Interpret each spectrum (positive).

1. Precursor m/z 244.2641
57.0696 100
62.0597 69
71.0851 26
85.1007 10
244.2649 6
C15H34NO+; most likely C15H33NO as [M+H]+. No structure assigned. (p = 0.99). tR 9.4 min.
Ranked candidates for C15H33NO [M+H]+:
- 2-(tridecan-2-ylamino)ethanol, CCCCCCCCCCCC(C)NCCO (0.16)
- none of these (0.84)
Peak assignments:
- m/z 244.2649 C15H34NO+ precursor
- m/z 85.1007 C6H13+
- m/z 71.0851 C5H11+
- m/z 62.0597 C2H8NO+
- m/z 57.0696 C4H9+

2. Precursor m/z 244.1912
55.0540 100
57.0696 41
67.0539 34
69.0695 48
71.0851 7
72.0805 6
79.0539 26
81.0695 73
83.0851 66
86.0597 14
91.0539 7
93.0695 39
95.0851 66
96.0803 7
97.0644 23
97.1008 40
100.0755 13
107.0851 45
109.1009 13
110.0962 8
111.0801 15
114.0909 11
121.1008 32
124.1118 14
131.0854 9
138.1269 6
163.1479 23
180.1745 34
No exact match. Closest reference: Brassylic acid, O=C(O)CCCCCCCCCCCC(=O)O ([M+H]+ 245.1747), shifted by -0.9840 (+HN -O). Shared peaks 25, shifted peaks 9. Formula C13H25NO3, [M+H]+. Probably O replaced by NH (such as acid to amide); the site is not known. The link is tentative. tR 7.5 min.
Peak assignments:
- m/z 180.1745 C12H22N+ (loss of CH2O2 + H2O)
- m/z 163.1479 C12H19+ (loss of CH7NO3)
- m/z 138.1269 C9H16N+
- m/z 131.0854 C10H11+
- m/z 124.1118 C8H14N+
- m/z 121.1008 C9H13+
- m/z 114.0909 C6H12NO+
- m/z 111.0801 C7H11O+
- m/z 110.0962 C7H12N+
- m/z 109.1009 C8H13+
- m/z 107.0851 C8H11+
- m/z 100.0755 C5H10NO+
- m/z 97.1008 C7H13+
- m/z 97.0644 C6H9O+
- m/z 96.0803 C6H10N+
- m/z 95.0851 C7H11+
- m/z 93.0695 C7H9+
- m/z 91.0539 C7H7+
- m/z 83.0851 C6H11+
- m/z 81.0695 C6H9+
- m/z 79.0539 C6H7+
- m/z 72.0805 C4H10N+
- m/z 71.0851 C5H11+
- m/z 69.0695 C5H9+
- m/z 67.0539 C5H7+
- m/z 57.0696 C4H9+
- m/z 55.0540 C4H7+

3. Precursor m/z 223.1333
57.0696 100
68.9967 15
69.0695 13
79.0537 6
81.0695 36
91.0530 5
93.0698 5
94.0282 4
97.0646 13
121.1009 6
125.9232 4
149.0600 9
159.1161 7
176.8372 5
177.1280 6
Ion formula C13H19O3+; adduct and structure open. (p = 1.00). tR 8.4 min.
Peak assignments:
- m/z 159.1161 C12H15+ (loss of CH2O2 + H2O)
- m/z 149.0600 C9H9O2+ (loss of C4H10O)
- m/z 121.1009 C9H13+
- m/z 97.0646 C6H9O+
- m/z 93.0698 C7H9+
- m/z 91.0530 C7H7+
- m/z 81.0695 C6H9+
- m/z 79.0537 C6H7+
- m/z 69.0695 C5H9+
- m/z 68.9967 C3HO2+
- m/z 57.0696 C4H9+

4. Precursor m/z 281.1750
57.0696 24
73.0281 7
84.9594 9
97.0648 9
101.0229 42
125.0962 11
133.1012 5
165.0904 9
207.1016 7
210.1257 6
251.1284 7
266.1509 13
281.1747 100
C16H25O4+; most likely C16H24O4 as [M+H]+. No structure assigned. (p = 0.94). tR 5.2 min.
Peak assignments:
- m/z 281.1747 C16H25O4+ precursor
- m/z 266.1509 C15H22O4+•
- m/z 207.1016 C12H15O3+ (loss of C4H10O)
- m/z 165.0904 C10H13O2+
- m/z 133.1012 C10H13+
- m/z 125.0962 C8H13O+
- m/z 101.0229 C4H5O3+
- m/z 97.0648 C6H9O+
- m/z 73.0281 C3H5O2+
- m/z 57.0696 C4H9+

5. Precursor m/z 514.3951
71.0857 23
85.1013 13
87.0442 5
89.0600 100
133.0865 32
C25H56NO9+; most likely C25H52O9 as [M+NH4]+. No structure assigned. (p = 0.95). tR 11.4 min.
Ranked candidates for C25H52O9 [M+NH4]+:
- CCCCCCCCCOCCOCCOCCOCCOCCOCCOCCOCCO (0.46)
- CC(C)CCCCCCOCCOCCOCCOCCOCCOCCOCCOCCO (in silico) (0.03)
- none of these (0.51)
Peak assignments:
- m/z 133.0865 C6H13O3+
- m/z 89.0600 C4H9O2+
- m/z 87.0442 C4H7O2+
- m/z 85.1013 C6H13+
- m/z 71.0857 C5H11+

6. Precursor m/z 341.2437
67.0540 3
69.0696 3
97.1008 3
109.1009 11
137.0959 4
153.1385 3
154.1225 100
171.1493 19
C18H33N2O4+; most likely C18H32N2O4 as [M+H]+. No structure assigned. (p = 0.94). tR 5.6 min.
Peak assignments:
- m/z 171.1493 C9H19N2O+
- m/z 154.1225 C9H16NO+
- m/z 109.1009 C8H13+

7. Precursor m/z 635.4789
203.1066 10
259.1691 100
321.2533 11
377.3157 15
C40H63N2O4+; most likely C40H62N2O4 as [M+H]+. No structure assigned. (p = 0.98). tR 13.3 min.
Ranked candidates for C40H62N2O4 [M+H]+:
- CC(C)(C)c1cc(C=CC(=O)NCCCCCCNC(=O)CCc2cc(C(C)(C)C)c(O)c(C(C)(C)C)c2)cc(C(C)(C)C)c1O (0.48)
- CC(C(=O)NCCCCCCNC(=O)C=Cc1cc(C(C)(C)C)c(O)c(C(C)(C)C)c1)c1cc(C(C)(C)C)c(O)c(C(C)(C)C)c1 (in silico) (0.04)
- none of these (0.48)
Peak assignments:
- m/z 377.3157 C23H41N2O2+
- m/z 321.2533 C19H33N2O2+
- m/z 259.1691 C17H23O2+
- m/z 203.1066 C13H15O2+

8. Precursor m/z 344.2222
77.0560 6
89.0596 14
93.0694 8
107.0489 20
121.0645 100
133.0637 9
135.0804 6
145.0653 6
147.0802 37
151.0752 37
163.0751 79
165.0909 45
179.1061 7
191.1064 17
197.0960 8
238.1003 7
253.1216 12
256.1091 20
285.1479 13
Best ion formula, uncertain: C21H30NO3+. (p = 0.64). tR 4.4 min.
Peak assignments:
- m/z 285.1479 C18H21O3+ (loss of C3H9N)
- m/z 256.1091 C16H16O3+•
- m/z 197.0960 C14H13O+
- m/z 191.1064 C12H15O2+
- m/z 179.1061 C11H15O2+
- m/z 165.0909 C10H13O2+
- m/z 163.0751 C10H11O2+
- m/z 151.0752 C9H11O2+
- m/z 147.0802 C10H11O+
- m/z 145.0653 C10H9O+
- m/z 135.0804 C9H11O+
- m/z 133.0637 C9H9O+
- m/z 121.0645 C8H9O+
- m/z 107.0489 C7H7O+
- m/z 93.0694 C7H9+

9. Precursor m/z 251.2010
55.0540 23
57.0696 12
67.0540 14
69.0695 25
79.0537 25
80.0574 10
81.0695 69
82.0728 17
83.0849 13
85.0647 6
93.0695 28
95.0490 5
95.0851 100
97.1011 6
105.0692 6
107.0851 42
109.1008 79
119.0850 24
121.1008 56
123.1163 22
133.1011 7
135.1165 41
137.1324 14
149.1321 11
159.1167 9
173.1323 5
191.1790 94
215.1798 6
Neutral formula C16H26O2 ([M+H]+); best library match Sclareolide, SMILES C12CC(=O)OC1(C)CCC1C(C)(C)CCCC12C. tR 10.0 min.
Peak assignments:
- m/z 191.1790 C14H23+ (loss of C2H4O2)
- m/z 173.1323 C13H17+ (loss of C3H10O2)
- m/z 149.1321 C11H17+
- m/z 137.1324 C10H17+
- m/z 135.1165 C10H15+
- m/z 133.1011 C10H13+
- m/z 123.1163 C9H15+
- m/z 121.1008 C9H13+
- m/z 119.0850 C9H11+
- m/z 109.1008 C8H13+
- m/z 107.0851 C8H11+
- m/z 105.0692 C8H9+
- m/z 97.1011 C7H13+
- m/z 95.0851 C7H11+
- m/z 93.0695 C7H9+
- m/z 85.0647 C5H9O+
- m/z 83.0849 C6H11+
- m/z 81.0695 C6H9+
- m/z 79.0537 C6H7+
- m/z 69.0695 C5H9+
- m/z 67.0540 C5H7+
- m/z 57.0696 C4H9+
- m/z 55.0540 C4H7+

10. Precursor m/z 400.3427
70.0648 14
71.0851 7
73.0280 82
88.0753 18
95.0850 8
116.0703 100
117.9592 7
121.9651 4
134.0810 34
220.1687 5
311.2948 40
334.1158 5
Ion formula C23H46NO4+; adduct and structure open. Likely class: Fatty Acyls. (p = 1.00). tR 13.0 min.
Peak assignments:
- m/z 311.2948 C20H39O2+ (loss of C3H7NO2)
- m/z 220.1687 C14H22NO+
- m/z 134.0810 C5H12NO3+
- m/z 116.0703 C5H10NO2+
- m/z 95.0850 C7H11+
- m/z 88.0753 C4H10NO+
- m/z 73.0280 C3H5O2+
- m/z 71.0851 C5H11+
- m/z 70.0648 C4H8N+

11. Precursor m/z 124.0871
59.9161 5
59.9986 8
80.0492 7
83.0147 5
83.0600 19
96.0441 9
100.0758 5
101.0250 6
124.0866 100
Ion formula C6H10N3+; adduct and structure open. (p = 0.96). tR 8.1 min.
Peak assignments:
- m/z 124.0866 C6H10N3+ precursor
- m/z 83.0600 C4H7N2+ (loss of C2H3N)
- m/z 80.0492 C5H6N+ (loss of CH4N2)

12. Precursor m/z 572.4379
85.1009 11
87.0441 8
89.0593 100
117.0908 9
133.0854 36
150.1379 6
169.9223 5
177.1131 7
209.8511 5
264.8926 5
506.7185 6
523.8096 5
C28H62NO10+; most likely C28H58O10 as [M+NH4]+. No structure assigned. Likely class: Organooxygen compounds. (p = 0.94). tR 12.2 min.
Ranked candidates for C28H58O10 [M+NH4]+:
- CCCCCCCCCCOCCOCCOCCOCCOCCOCCOCCOCCOCCO (0.53)
- CC(C)CCCCCCCOCCOCCOCCOCCOCCOCCOCCOCCOCCO (0.04)
- none of these (0.43)
Peak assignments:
- m/z 133.0854 C6H13O3+
- m/z 117.0908 C6H13O2+
- m/z 89.0593 C4H9O2+
- m/z 87.0441 C4H7O2+
- m/z 85.1009 C6H13+

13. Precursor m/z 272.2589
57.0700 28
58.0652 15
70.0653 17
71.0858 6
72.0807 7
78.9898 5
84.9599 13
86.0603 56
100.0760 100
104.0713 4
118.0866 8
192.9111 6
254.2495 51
Ion formula C16H34NO2+; adduct and structure open. (p = 1.00). tR 9.3 min.
Peak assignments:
- m/z 118.0866 C5H12NO2+
- m/z 104.0713 C4H10NO2+
- m/z 100.0760 C5H10NO+
- m/z 86.0603 C4H8NO+
- m/z 72.0807 C4H10N+
- m/z 71.0858 C5H11+
- m/z 70.0653 C4H8N+
- m/z 58.0652 C3H8N+
- m/z 57.0700 C4H9+

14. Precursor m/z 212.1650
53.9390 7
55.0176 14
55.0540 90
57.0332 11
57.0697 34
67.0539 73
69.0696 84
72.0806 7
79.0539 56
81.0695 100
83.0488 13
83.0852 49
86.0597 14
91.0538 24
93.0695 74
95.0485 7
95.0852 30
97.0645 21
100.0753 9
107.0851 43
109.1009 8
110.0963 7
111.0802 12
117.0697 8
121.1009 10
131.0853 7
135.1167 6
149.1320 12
Ion formula C12H22NO2+; adduct and structure open. (p = 1.00). tR 6.8 min.
Peak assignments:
- m/z 149.1320 C11H17+ (loss of CH5NO2)
- m/z 135.1167 C10H15+ (loss of C2H7NO2)
- m/z 131.0853 C10H11+ (loss of C2H11NO2)
- m/z 121.1009 C9H13+ (loss of C3H9NO2)
- m/z 117.0697 C9H9+ (loss of C3H13NO2)
- m/z 111.0802 C7H11O+
- m/z 110.0963 C7H12N+
- m/z 109.1009 C8H13+
- m/z 107.0851 C8H11+
- m/z 100.0753 C5H10NO+
- m/z 97.0645 C6H9O+
- m/z 95.0852 C7H11+
- m/z 95.0485 C6H7O+
- m/z 93.0695 C7H9+
- m/z 91.0538 C7H7+
- m/z 86.0597 C4H8NO+
- m/z 83.0852 C6H11+
- m/z 83.0488 C5H7O+
- m/z 81.0695 C6H9+
- m/z 79.0539 C6H7+
- m/z 72.0806 C4H10N+
- m/z 69.0696 C5H9+
- m/z 67.0539 C5H7+
- m/z 57.0697 C4H9+
- m/z 57.0332 C3H5O+
- m/z 55.0540 C4H7+
- m/z 55.0176 C3H3O+

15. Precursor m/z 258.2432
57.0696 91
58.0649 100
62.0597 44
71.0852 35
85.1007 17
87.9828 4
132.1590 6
Level 3: NAE 13:0 | C15H31NO2 | [M+H]+. Branching and the place of the chain on the backbone are not determined. tR 11.3 min.
Peak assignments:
- m/z 85.1007 C6H13+
- m/z 71.0852 C5H11+
- m/z 62.0597 C2H8NO+
- m/z 58.0649 C3H8N+
- m/z 57.0696 C4H9+

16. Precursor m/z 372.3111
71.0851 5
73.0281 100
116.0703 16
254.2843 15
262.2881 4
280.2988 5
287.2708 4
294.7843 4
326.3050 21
Ion formula C21H42NO4+; adduct and structure open. (p = 0.98). tR 11.7 min.
Peak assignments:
- m/z 326.3050 C20H40NO2+ (loss of CH2O2)
- m/z 280.2988 C19H38N+ (loss of C2H4O4)
- m/z 254.2843 C17H36N+
- m/z 116.0703 C5H10NO2+
- m/z 73.0281 C3H5O2+
- m/z 71.0851 C5H11+

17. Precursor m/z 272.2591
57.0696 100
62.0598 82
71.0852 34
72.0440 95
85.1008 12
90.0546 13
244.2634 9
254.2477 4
NAE 14:0, C16H33NO2, [M+H]+; N-acylethanolamine by its class-specific fragments. tR 12.8 min.
Peak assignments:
- m/z 244.2634 C15H34NO+ (loss of CO)
- m/z 90.0546 C3H8NO2+
- m/z 85.1008 C6H13+
- m/z 72.0440 C3H6NO+
- m/z 71.0852 C5H11+
- m/z 62.0598 C2H8NO+
- m/z 57.0696 C4H9+

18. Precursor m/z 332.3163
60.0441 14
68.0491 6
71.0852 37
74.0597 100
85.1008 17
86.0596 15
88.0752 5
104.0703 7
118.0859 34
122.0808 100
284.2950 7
Best ion formula, uncertain: C19H42NO3+. (p = 0.86). tR 10.8 min.
Peak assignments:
- m/z 284.2950 C18H38NO+ (loss of CH4O2)
- m/z 122.0808 C4H12NO3+
- m/z 118.0859 C5H12NO2+
- m/z 104.0703 C4H10NO2+
- m/z 88.0752 C4H10NO+
- m/z 86.0596 C4H8NO+
- m/z 85.1008 C6H13+
- m/z 74.0597 C3H8NO+
- m/z 71.0852 C5H11+
- m/z 68.0491 C4H6N+
- m/z 60.0441 C2H6NO+

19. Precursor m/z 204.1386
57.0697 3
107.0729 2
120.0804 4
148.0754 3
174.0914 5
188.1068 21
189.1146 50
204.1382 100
C13H18NO+; most likely C13H17NO as [M+H]+. No structure assigned. (p = 0.84). tR 11.7 min.
Peak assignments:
- m/z 204.1382 C13H18NO+ precursor
- m/z 189.1146 C12H15NO+•
- m/z 188.1068 C12H14NO+ (loss of CH4)
- m/z 174.0914 C11H12NO+ (loss of C2H6)
- m/z 148.0754 C9H10NO+ (loss of C4H8)
- m/z 120.0804 C8H10N+ (loss of C5H8O)
- m/z 57.0697 C4H9+

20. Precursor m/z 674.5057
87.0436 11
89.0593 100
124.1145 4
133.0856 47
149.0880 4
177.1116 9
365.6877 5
C33H72NO12+; most likely C33H68O12 as [M+NH4]+. No structure assigned. (p = 0.93). tR 12.6 min.
Ranked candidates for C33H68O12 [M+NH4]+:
- CCCCCCCCCCCOCCOCCOCCOCCOCCOCCOCCOCCOCCOCCOCCO (0.26)
- CCCCCCCCCC(C)OCCOCCOCCOCCOCCOCCOCCOCCOCCOCCOCCO (in silico) (0.04)
- none of these (0.70)
Peak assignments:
- m/z 177.1116 C8H17O4+
- m/z 133.0856 C6H13O3+
- m/z 89.0593 C4H9O2+
- m/z 87.0436 C4H7O2+

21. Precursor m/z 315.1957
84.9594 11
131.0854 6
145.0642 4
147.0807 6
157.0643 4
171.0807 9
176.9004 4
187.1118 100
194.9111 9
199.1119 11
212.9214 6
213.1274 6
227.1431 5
Tentative: 1,4a-dimethyl-9-oxo-7-propan-2-yl-3,4,10,10a-tetrahydro-2H-phenanthrene-1-carboxylic acid (C20H26O3, [M+H]+), CC(C)c1ccc2c(c1)C(=O)CC1C(C)(C(=O)O)CCCC21C, or a close isomer. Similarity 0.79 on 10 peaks. tR 11.4 min.
Peak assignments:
- m/z 227.1431 C16H19O+ (loss of C4H8O2)
- m/z 213.1274 C15H17O+
- m/z 199.1119 C14H15O+
- m/z 187.1118 C13H15O+
- m/z 171.0807 C12H11O+
- m/z 157.0643 C11H9O+
- m/z 147.0807 C10H11O+
- m/z 145.0642 C10H9O+
- m/z 131.0854 C10H11+

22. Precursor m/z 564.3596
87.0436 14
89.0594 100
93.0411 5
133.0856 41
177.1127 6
Best structure, with high confidence: dodecaethylene glycol, OCCOCCOCCOCCOCCOCCOCCOCCOCCOCCOCCOCCO (C24H50O13, [M+NH4]+). Likely class: Organooxygen compounds. (p = 0.97). tR 4.7 min.
Ranked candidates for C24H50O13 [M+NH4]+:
- dodecaethylene glycol, OCCOCCOCCOCCOCCOCCOCCOCCOCCOCCOCCOCCO (0.97)
- none of these (0.03)
Peak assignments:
- m/z 133.0856 C6H13O3+ from *CCOCCOCCO
- m/z 89.0594 C4H9O2+ from *CCOCCO
- m/z 87.0436 C4H7O2+

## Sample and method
Sample: run type: blank; method: Orbitrap ID-X, LC-MS/MS
Dataset: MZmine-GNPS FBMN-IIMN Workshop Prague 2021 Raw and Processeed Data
Keywords: Workshop, Test-Data, Non-targeted LC-MS/MS, Pepper
MassIVE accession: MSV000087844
